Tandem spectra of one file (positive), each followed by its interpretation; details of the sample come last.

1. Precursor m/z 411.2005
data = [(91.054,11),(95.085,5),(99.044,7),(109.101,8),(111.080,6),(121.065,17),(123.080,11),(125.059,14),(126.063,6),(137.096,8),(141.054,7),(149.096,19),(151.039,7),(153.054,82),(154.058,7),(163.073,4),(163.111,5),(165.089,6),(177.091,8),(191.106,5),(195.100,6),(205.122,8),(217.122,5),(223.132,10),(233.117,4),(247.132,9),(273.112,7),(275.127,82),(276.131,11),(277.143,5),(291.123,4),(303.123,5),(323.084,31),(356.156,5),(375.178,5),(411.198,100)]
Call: Likely formula C21H30O8 ([M+H]+, ion C21H31O8+). (p = 0.90). Observed at 3.8 min.
Annotated peaks: 91.054 C7H7+; 95.085 C7H11+; 99.044 C5H7O2+; 109.101 C8H13+; 111.080 C7H11O+; 121.065 C8H9O+; 123.080 C8H11O+; 125.059 C7H9O2+; 137.096 C9H13O+; 141.054 C7H9O3+; 149.096 C10H13O+; 151.039 C8H7O3+; 153.054 C8H9O3+; 163.111 C11H15O+; 177.091 C11H13O2+; 191.106 C12H15O2+; 195.100 C11H15O3+; 205.122 C13H17O2+; 217.122 C14H17O2+ (C7H14O6 lost); 223.132 C13H19O3+ (C8H12O5 lost); 233.117 C14H17O3+ (C7H14O5 lost); 247.132 C15H19O3+ (C6H12O5 lost); 275.127 C16H19O4+ (C5H12O4 lost); 277.143 C16H21O4+ (C5H10O4 lost); 291.123 C16H19O5+ (C5H12O3 lost); 411.198 precursor

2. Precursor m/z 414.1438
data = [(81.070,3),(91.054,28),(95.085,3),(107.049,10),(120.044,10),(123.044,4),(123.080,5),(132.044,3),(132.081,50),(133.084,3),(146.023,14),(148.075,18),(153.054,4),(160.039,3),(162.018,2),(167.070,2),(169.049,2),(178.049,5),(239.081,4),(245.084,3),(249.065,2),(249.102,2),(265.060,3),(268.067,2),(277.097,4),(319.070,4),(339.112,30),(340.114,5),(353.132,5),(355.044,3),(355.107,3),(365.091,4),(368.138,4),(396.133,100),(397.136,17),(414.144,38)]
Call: Likely formula C24H19N3O4 ([M+H]+, ion C24H20N3O4+). (p = 0.90). Observed at 3.9 min.
Annotated peaks: 91.054 C7H7+; 107.049 C7H7O+; 120.044 C7H6NO+; 123.080 C8H11O+; 132.081 C9H10N+; 148.075 C9H10NO+; 178.049 C9H8NO3+; 239.081 C14H11N2O2+ (C10H9NO2 lost); 277.097 C17H13N2O2+ (C7H7NO2 lost); 339.112 C22H15N2O2+ (C2H5NO2 lost); 396.133 C24H18N3O3+ (H2O lost); 414.144 precursor

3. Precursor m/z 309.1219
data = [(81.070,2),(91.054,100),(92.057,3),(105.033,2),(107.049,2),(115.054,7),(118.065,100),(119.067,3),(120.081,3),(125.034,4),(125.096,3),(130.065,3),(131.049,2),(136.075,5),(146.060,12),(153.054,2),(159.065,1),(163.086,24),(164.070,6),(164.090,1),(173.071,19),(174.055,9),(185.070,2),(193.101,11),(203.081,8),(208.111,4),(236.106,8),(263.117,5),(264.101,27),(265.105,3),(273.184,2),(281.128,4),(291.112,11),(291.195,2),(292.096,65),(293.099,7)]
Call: Likely formula C18H16N2O3 ([M+H]+, ion C18H17N2O3+). (p = 0.96). Observed at 3.9 min.
Annotated peaks: 91.054 C7H7+; 115.054 C9H7+ (C9H10N2O3 lost); 118.065 C8H8N+ (C10H9NO3 lost); 136.075 C8H10NO+ (C10H7NO2 lost); 146.060 C9H8NO+ (C9H9NO2 lost); 163.086 C9H11N2O+ (C9H6O2 lost); 164.070 C9H10NO2+ (C9H7NO lost); 173.071 C10H9N2O+ (C8H8O2 lost); 174.055 C10H8NO2+ (C8H9NO lost); 193.101 C15H13+ (C3H4N2O3 lost); 203.081 C11H11N2O2+ (C7H6O lost); 236.106 C16H14NO+ (C2H3NO2 lost); 263.117 C17H15N2O+ (CH2O2 lost); 264.101 C17H14NO2+ (CH3NO lost); 291.112 C18H15N2O2+ (H2O lost); 292.096 C18H14NO3+ (NH3 lost)

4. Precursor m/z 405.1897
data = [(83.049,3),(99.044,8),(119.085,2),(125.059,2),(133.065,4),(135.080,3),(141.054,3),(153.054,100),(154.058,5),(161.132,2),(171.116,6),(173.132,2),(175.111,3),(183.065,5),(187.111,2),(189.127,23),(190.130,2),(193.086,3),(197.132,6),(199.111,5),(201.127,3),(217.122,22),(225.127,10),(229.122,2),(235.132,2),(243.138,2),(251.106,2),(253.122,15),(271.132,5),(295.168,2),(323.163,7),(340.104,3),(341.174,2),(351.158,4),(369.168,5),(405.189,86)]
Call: Likely formula C22H28O7 ([M+H]+, ion C22H29O7+). (p = 0.99). Observed at 3.9 min.
Annotated peaks: 99.044 C5H7O2+; 153.054 C8H9O3+; 171.116 C13H15+; 183.065 C9H11O4+; 189.127 C13H17O+; 197.132 C15H17+; 199.111 C14H15O+; 217.122 C14H17O2+ (C8H12O5 lost); 225.127 C16H17O+ (C6H12O6 lost); 253.122 C17H17O2+ (C5H12O5 lost); 271.132 C17H19O3+ (C5H10O4 lost); 323.163 C21H23O3+ (CH6O4 lost); 351.158 C22H23O4+ (3 H2O lost); 369.168 C22H25O5+ (2 H2O lost); 405.189 precursor

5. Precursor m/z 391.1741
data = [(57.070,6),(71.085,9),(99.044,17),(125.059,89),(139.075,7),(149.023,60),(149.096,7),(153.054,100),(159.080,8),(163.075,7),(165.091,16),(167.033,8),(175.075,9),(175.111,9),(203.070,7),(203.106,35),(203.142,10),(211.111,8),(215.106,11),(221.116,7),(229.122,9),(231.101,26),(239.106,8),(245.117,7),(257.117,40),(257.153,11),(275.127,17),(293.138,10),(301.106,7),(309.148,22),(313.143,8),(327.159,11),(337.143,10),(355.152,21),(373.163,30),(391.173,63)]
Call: Likely formula C21H26O7 ([M+H]+, ion C21H27O7+). (p = 0.86). Observed at 3.9 min.
Annotated peaks: 57.070 C4H9+; 71.085 C5H11+; 99.044 C5H7O2+; 125.059 C7H9O2+; 139.075 C8H11O2+; 149.023 C8H5O3+; 149.096 C10H13O+; 153.054 C8H9O3+; 159.080 C11H11O+; 163.075 C10H11O2+; 165.091 C10H13O2+; 167.033 C8H7O4+; 175.075 C11H11O2+; 175.111 C12H15O+; 203.070 C12H11O3+ (C9H16O4 lost); 203.106 C13H15O2+ (C8H12O5 lost); 203.142 C14H19O+ (C7H8O6 lost); 211.111 C15H15O+ (C6H12O6 lost); 215.106 C14H15O2+ (C7H12O5 lost); 221.116 C13H17O3+ (C8H10O4 lost); 229.122 C15H17O2+ (C6H10O5 lost); 231.101 C14H15O3+ (C7H12O4 lost); 239.106 C16H15O2+ (C5H12O5 lost); 245.117 C15H17O3+ (C6H10O4 lost); 257.117 C16H17O3+ (C5H10O4 lost); 257.153 C17H21O2+ (C4H6O5 lost); 275.127 C16H19O4+ (C5H8O3 lost); 293.138 C16H21O5+ (C5H6O2 lost); 301.106 C17H17O5+ (C4H10O2 lost); 309.148 C20H21O3+ (CH6O4 lost); 313.143 C19H21O4+ (C2H6O3 lost); 327.159 C20H23O4+ (CH2O2 + H2O lost); 337.143 C21H21O4+ (3 H2O lost); 355.152 C21H23O5+ (2 H2O lost); 373.163 C21H25O6+ (H2O lost); 391.173 precursor

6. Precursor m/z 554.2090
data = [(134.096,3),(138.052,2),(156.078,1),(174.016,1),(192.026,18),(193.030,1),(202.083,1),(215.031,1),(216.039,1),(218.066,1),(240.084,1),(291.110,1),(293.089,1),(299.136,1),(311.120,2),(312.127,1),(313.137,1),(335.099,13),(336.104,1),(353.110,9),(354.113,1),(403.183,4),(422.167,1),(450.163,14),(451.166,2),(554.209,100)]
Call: No annotation. Observed at 3.9 min.

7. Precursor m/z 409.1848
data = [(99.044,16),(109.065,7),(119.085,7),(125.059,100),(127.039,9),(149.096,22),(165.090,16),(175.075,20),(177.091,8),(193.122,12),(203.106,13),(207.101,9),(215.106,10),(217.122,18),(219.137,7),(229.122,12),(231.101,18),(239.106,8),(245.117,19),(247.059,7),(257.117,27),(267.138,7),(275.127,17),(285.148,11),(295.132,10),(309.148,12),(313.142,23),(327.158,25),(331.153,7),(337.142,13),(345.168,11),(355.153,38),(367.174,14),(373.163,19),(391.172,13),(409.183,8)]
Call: Likely formula C21H28O8 ([M+H]+, ion C21H29O8+). (p = 0.96). Observed at 4.0 min.
Annotated peaks: 99.044 C5H7O2+; 109.065 C7H9O+; 119.085 C9H11+; 125.059 C7H9O2+; 127.039 C6H7O3+; 149.096 C10H13O+; 165.090 C10H13O2+; 175.075 C11H11O2+; 177.091 C11H13O2+; 193.122 C12H17O2+; 203.106 C13H15O2+; 207.101 C12H15O3+; 215.106 C14H15O2+ (C7H14O6 lost); 217.122 C14H17O2+ (C7H12O6 lost); 219.137 C14H19O2+ (C7H10O6 lost); 229.122 C15H17O2+ (C6H12O6 lost); 231.101 C14H15O3+ (C7H14O5 lost); 245.117 C15H17O3+ (C6H12O5 lost); 247.059 C13H11O5+ (C8H18O3 lost); 257.117 C16H17O3+ (C5H12O5 lost); 267.138 C18H19O2+ (C3H10O6 lost); 275.127 C16H19O4+ (C5H10O4 lost); 285.148 C18H21O3+ (C3H8O5 lost); 295.132 C19H19O3+ (C2H10O5 lost); 309.148 C20H21O3+ (CH8O5 lost); 313.142 C19H21O4+ (C2H8O4 lost); 327.158 C20H23O4+ (CH6O4 lost); 331.153 C19H23O5+ (C2H6O3 lost); 337.142 C21H21O4+ (H8O4 lost); 345.168 C20H25O5+ (CH2O2 + H2O lost); 355.153 C21H23O5+ (3 H2O lost); 367.174 C19H27O7+ (C2H2O lost); 373.163 C21H25O6+ (2 H2O lost); 409.183 precursor

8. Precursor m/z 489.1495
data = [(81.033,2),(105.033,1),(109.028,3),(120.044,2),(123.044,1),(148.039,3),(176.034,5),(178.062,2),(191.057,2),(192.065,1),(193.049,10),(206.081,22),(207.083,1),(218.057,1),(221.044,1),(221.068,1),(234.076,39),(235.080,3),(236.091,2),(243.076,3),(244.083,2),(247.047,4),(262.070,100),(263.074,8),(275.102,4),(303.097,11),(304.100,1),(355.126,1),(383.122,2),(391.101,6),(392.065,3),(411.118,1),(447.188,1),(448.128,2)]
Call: Likely formula C23H24N2O10 ([M+H]+, ion C23H25N2O10+). (p = 0.98). Observed at 4.0 min.
Annotated peaks: 176.034 C9H6NO3+; 193.049 C10H9O4+; 206.081 C11H12NO3+; 234.076 C12H12NO4+; 262.070 C13H12NO5+; 275.102 C14H15N2O4+; 303.097 C15H15N2O5+ (C8H10O5 lost); 391.101 C19H19O9+ (C4H6N2O lost)

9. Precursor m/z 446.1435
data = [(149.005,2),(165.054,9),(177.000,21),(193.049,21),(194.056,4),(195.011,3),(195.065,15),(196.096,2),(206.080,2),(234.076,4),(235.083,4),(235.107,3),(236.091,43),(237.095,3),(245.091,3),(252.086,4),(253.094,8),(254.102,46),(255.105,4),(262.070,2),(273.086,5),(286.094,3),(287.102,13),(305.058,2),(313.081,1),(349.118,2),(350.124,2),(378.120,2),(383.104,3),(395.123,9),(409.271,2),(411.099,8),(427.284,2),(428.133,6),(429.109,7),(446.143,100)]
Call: Composition C22H24NO9+; not identified further. (p = 0.93). Observed at 4.0 min.
Annotated peaks: 165.054 C9H9O3+; 193.049 C10H9O4+; 195.065 C10H11O4+; 206.080 C11H12NO3+; 234.076 C12H12NO4+; 236.091 C12H14NO4+; 252.086 C12H14NO5+ (C10H10O4 lost); 253.094 C12H15NO5+•; 254.102 C12H16NO5+ (C10H8O4 lost); 428.133 C22H22NO8+ (H2O lost); 446.143 precursor

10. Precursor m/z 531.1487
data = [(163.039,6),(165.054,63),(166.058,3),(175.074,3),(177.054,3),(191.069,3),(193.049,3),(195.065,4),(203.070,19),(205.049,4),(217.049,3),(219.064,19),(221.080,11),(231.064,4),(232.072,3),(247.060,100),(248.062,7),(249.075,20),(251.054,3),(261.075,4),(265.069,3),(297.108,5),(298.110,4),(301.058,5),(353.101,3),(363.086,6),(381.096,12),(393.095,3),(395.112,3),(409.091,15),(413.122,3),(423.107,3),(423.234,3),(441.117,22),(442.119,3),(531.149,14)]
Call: Likely formula C26H26O12 ([M+H]+, ion C26H27O12+). This ion alone may not settle the call. (p = 0.72). Observed at 4.0 min.
Annotated peaks: 163.039 C9H7O3+; 165.054 C9H9O3+; 203.070 C12H11O3+; 205.049 C11H9O4+; 219.064 C12H11O4+; 221.080 C12H13O4+; 247.060 C13H11O5+; 249.075 C13H13O5+; 363.086 C21H15O6+ (C5H12O6 lost); 381.096 C21H17O7+ (C5H10O5 lost); 409.091 C22H17O8+ (C4H10O4 lost); 441.117 C23H21O9+ (C3H6O3 lost); 531.149 precursor

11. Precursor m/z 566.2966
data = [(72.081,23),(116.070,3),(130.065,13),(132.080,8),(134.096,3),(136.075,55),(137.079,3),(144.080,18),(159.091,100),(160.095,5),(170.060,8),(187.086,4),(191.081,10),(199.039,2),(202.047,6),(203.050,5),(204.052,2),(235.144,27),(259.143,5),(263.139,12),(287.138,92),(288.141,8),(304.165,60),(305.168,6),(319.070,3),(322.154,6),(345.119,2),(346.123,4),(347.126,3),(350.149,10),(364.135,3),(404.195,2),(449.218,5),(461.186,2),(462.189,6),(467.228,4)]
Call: Likely formula C30H39N5O6 ([M+H]+, ion C30H40N5O6+). (p = 0.99). Observed at 4.1 min.
Annotated peaks: 72.081 C4H10N+; 130.065 C9H8N+; 132.080 C9H10N+; 136.075 C8H10NO+; 144.080 C10H10N+; 159.091 C10H11N2+; 170.060 C11H8NO+; 191.081 C10H11N2O2+; 235.144 C13H19N2O2+; 259.143 C15H19N2O2+; 263.139 C14H19N2O3+; 287.138 C16H19N2O3+; 304.165 C16H22N3O3+; 322.154 C19H20N3O2+; 350.149 C20H20N3O3+; 449.218 C25H29N4O4+ (C5H11NO2 lost); 467.228 C25H31N4O5+ (C5H9NO lost)
Structure candidates for C30H39N5O6 [M+H]+, most likely first: CC(C)C(N)C(=O)NC(Cc1ccc(O)cc1)C(=O)NC(Cc1c[nH]c2ccccc12)C(=O)NC(C(=O)O)C(C)C (in silico) (19%); something else (81%)

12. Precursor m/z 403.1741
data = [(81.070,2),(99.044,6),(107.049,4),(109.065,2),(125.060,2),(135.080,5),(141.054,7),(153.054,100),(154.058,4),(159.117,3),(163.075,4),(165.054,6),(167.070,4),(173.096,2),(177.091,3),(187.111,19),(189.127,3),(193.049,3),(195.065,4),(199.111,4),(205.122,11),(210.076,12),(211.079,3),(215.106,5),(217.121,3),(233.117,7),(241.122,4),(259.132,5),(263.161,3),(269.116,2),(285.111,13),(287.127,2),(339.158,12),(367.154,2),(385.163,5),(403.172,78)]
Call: Likely formula C22H26O7 ([M+H]+, ion C22H27O7+). (p = 0.99). Observed at 4.1 min.
Annotated peaks: 99.044 C5H7O2+; 135.080 C9H11O+; 141.054 C7H9O3+; 153.054 C8H9O3+; 165.054 C9H9O3+; 187.111 C13H15O+; 195.065 C10H11O4+; 199.111 C14H15O+; 205.122 C13H17O2+ (C9H10O5 lost); 215.106 C14H15O2+ (C8H12O5 lost); 233.117 C14H17O3+ (C8H10O4 lost); 241.122 C16H17O2+ (C6H10O5 lost); 259.132 C16H19O3+ (C6H8O4 lost); 285.111 C17H17O4+ (C5H10O3 lost); 339.158 C21H23O4+ (CH2O2 + H2O lost); 385.163 C22H25O6+ (H2O lost); 403.172 precursor

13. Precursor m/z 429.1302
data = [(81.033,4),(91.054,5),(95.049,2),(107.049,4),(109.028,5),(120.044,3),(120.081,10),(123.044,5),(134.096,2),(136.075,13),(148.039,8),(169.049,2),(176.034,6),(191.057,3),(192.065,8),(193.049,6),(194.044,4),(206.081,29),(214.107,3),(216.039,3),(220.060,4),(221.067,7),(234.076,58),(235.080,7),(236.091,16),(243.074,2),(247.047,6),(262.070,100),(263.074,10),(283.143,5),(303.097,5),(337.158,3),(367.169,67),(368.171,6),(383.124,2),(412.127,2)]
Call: Likely formula C21H20N2O8 ([M+H]+, ion C21H21N2O8+). (p = 0.91). Observed at 4.1 min.
Annotated peaks: 91.054 C7H7+; 109.028 C6H5O2+; 120.081 C8H10N+; 123.044 C7H7O2+; 136.075 C8H10NO+; 148.039 C8H6NO2+; 176.034 C9H6NO3+; 192.065 C10H10NO3+; 193.049 C10H9O4+; 194.044 C9H8NO4+; 206.081 C11H12NO3+; 220.060 C11H10NO4+; 234.076 C12H12NO4+ (C9H9NO4 lost); 236.091 C12H14NO4+ (C9H7NO4 lost); 262.070 C13H12NO5+ (C8H9NO3 lost); 283.143 C17H19N2O2+ (C4H2O6 lost); 303.097 C15H15N2O5+ (C6H6O3 lost)
Structure candidates, most likely first: COc1ccc2cc(N(C)C(=O)C3=NOC4C5OC5C=CC4(O)C3)c(=O)oc2c1OC as [M+H]+ (18%); Trichodermamide C, COc1ccc2cc(N(C)C(=O)C3=NOC4C(O)C=CC(O)C4(O)C3)c(=O)oc2c1OC as [M+H-H2O]+ (5%); COc1ccc2cc(N(C)C(=O)C3=NOC4C=CC5OC5C4(O)C3)c(=O)oc2c1OC as [M+H]+ (3%); something else (74%)

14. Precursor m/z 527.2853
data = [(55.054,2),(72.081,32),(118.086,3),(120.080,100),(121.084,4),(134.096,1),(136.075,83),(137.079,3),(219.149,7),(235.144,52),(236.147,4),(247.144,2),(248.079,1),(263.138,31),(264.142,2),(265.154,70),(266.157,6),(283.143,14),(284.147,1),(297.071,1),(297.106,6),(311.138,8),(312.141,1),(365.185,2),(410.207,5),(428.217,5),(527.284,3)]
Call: Likely formula C28H38N4O6 ([M+H]+, ion C28H39N4O6+). (p = 1.00). Observed at 4.1 min.
Annotated peaks: 72.081 C4H10N+; 120.080 C8H10N+; 136.075 C8H10NO+; 219.149 C13H19N2O+; 235.144 C13H19N2O2+; 263.138 C14H19N2O3+; 265.154 C14H21N2O3+; 283.143 C17H19N2O2+; 311.138 C18H19N2O3+; 410.207 C23H28N3O4+ (C5H11NO2 lost); 428.217 C23H30N3O5+ (C5H9NO lost); 527.284 precursor
Structure candidates for C28H38N4O6 [M+H]+, most likely first: CC(C)C(N)C(=O)NC(Cc1ccc(O)cc1)C(=O)NC(Cc1ccccc1)C(=O)NC(C(=O)O)C(C)C (in silico) (19%); something else (81%)

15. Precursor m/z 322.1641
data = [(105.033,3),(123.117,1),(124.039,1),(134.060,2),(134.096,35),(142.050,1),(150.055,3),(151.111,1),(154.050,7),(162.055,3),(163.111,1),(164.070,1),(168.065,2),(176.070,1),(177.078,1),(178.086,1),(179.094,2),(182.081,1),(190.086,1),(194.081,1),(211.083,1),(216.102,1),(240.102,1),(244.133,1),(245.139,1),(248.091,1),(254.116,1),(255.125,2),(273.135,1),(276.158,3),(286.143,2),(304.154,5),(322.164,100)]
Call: Likely formula C17H23NO5 ([M+H]+, ion C17H24NO5+). (p = 0.86). Observed at 4.1 min.
Annotated peaks: 105.033 C7H5O+; 134.060 C8H8NO+ (C9H16O4 lost); 134.096 C9H12N+ (C8H12O5 lost); 150.055 C8H8NO2+ (C9H16O3 lost); 154.050 C7H8NO3+ (C10H16O2 lost); 162.055 C9H8NO2+ (C8H16O3 lost); 168.065 C8H10NO3+ (C9H14O2 lost); 276.158 C16H22NO3+ (CH2O2 lost); 286.143 C17H20NO3+ (2 H2O lost); 304.154 C17H22NO4+ (H2O lost); 322.164 precursor

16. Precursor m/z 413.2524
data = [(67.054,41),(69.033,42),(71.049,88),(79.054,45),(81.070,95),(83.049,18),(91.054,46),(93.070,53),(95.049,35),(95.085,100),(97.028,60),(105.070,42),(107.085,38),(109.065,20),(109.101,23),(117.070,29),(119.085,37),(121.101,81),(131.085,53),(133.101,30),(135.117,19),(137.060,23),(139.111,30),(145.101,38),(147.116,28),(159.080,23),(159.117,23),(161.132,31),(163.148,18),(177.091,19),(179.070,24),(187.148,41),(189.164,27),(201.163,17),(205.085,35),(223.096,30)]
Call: Likely formula C22H36O7 ([M+H]+, ion C22H37O7+). (p = 0.78). Observed at 4.1 min.
Annotated peaks: 67.054 C5H7+; 69.033 C4H5O+; 71.049 C4H7O+; 79.054 C6H7+; 81.070 C6H9+; 83.049 C5H7O+; 91.054 C7H7+; 93.070 C7H9+; 95.049 C6H7O+; 95.085 C7H11+; 97.028 C5H5O2+; 105.070 C8H9+; 107.085 C8H11+; 109.065 C7H9O+; 109.101 C8H13+; 117.070 C9H9+; 119.085 C9H11+; 121.101 C9H13+; 131.085 C10H11+; 133.101 C10H13+; 135.117 C10H15+; 137.060 C8H9O2+; 139.111 C9H15O+; 145.101 C11H13+; 147.116 C11H15+; 159.080 C11H11O+; 159.117 C12H15+; 161.132 C12H17+; 163.148 C12H19+; 177.091 C11H13O2+; 179.070 C10H11O3+; 187.148 C14H19+; 189.164 C14H21+; 201.163 C15H21+; 205.085 C12H13O3+; 223.096 C12H15O4+ (C10H22O3 lost)

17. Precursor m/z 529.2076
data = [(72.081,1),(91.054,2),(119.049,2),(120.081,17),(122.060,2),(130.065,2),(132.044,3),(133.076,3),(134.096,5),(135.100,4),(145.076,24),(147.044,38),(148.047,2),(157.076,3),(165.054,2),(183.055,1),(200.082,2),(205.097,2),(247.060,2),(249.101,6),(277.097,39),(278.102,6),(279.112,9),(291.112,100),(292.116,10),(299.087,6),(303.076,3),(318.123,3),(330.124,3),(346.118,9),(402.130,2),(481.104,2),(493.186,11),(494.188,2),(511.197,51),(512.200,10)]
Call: Likely formula C29H28N4O6 ([M+H]+, ion C29H29N4O6+). (p = 0.98). Observed at 4.2 min.
Annotated peaks: 120.081 C8H10N+; 134.096 C9H12N+; 145.076 C9H9N2+; 147.044 C9H7O2+; 249.101 C16H13N2O+; 277.097 C17H13N2O2+; 279.112 C17H15N2O2+; 291.112 C18H15N2O2+; 346.118 C20H16N3O3+ (C9H13NO3 lost); 493.186 C29H25N4O4+ (2 H2O lost); 511.197 C29H27N4O5+ (H2O lost)

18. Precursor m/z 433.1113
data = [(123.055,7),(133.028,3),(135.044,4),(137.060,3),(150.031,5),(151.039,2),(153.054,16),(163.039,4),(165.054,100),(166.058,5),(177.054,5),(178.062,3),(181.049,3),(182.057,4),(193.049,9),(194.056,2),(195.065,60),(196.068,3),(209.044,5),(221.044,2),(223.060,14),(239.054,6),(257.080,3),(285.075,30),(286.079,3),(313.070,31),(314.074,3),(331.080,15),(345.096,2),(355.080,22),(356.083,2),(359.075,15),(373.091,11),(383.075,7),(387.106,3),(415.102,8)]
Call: Composition C21H21O10+; not identified further. (p = 0.93). Observed at 4.3 min.
Annotated peaks: 135.044 C8H7O2+; 153.054 C8H9O3+; 163.039 C9H7O3+; 165.054 C9H9O3+; 177.054 C10H9O3+; 193.049 C10H9O4+; 195.065 C10H11O4+; 209.044 C10H9O5+; 223.060 C11H11O5+; 239.054 C11H11O6+ (C10H10O4 lost); 285.075 C16H13O5+ (C5H8O5 lost); 313.070 C17H13O6+ (C4H8O4 lost); 331.080 C17H15O7+ (C4H6O3 lost); 355.080 C19H15O7+ (C2H6O3 lost); 359.075 C18H15O8+ (C3H6O2 lost); 373.091 C19H17O8+ (C2H4O2 lost); 383.075 C20H15O8+ (CH6O2 lost); 415.102 C21H19O9+ (H2O lost)

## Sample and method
Source given for the study: Alternaria
Mass spectrometer: Q Exactive
Study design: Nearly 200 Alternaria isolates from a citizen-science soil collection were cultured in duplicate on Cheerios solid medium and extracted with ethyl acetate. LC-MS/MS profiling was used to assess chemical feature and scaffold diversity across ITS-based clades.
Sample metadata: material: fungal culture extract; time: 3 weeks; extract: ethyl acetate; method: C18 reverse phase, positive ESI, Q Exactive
Dataset: Chemical and Genetic Fungal Diversity
Keywords: LCMS, ALTERNARIA
